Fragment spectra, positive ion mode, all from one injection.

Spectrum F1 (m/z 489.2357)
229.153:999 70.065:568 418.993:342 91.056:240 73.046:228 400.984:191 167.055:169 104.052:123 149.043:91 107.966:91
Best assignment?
Ion C21H37N4O7S+, likely [M+H]+ of C21H36N4O7S; structure open. (p = 0.96). It comes off at 572 s.
Assigned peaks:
  229.153 C11H21N2O3+
  149.043 C5H9O5+
  104.052 C4H10NS+
  91.056 C4H11S+
  70.065 C4H8N+

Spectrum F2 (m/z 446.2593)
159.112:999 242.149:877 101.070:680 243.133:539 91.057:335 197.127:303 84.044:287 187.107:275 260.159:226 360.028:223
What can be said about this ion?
Ion C19H36N5O7+, likely [M+H]+ of C19H35N5O7; structure open. (p = 0.96). It comes off at 567 s.
Ranked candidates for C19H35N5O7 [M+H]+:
  11% CC(C)CC(NC(=O)C(CCC(N)=O)NC(=O)C(NC(=O)C(N)CO)C(C)C)C(=O)O (in silico)
  89% not listed
Assigned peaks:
  260.159 C11H22N3O4+
  243.133 C11H19N2O4+
  242.149 C11H20N3O3+
  197.127 C10H17N2O2+
  187.107 C8H15N2O3+
  159.112 C7H15N2O2+
  101.070 C4H9N2O+
  84.044 C4H6NO+

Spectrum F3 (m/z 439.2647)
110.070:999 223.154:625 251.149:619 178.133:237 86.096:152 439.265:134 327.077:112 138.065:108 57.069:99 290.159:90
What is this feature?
Ion C20H35N6O5+, likely [M+H]+ of C20H34N6O5; structure open. (p = 0.98). It comes off at 572 s.
Assigned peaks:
  439.265 C20H35N6O5+ precursor
  290.159 C14H20N5O2+
  251.149 C12H19N4O2+
  223.154 C11H19N4O+
  178.133 C10H16N3+
  138.065 C6H8N3O+
  110.070 C5H8N3+
  86.096 C5H12N+
  57.069 C4H9+

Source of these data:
Source: Homo sapiens
Acquired on: Orbitrap Fusion Lumos
Study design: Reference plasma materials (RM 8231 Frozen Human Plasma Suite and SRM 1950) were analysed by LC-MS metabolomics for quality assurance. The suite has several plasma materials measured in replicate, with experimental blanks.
Material: plasma (NIST RM 8231 suite)
Method: C18 HSS T3, positive mode
Extract: cold ethanol protein precipitation
Group: suite 3 material A
Title: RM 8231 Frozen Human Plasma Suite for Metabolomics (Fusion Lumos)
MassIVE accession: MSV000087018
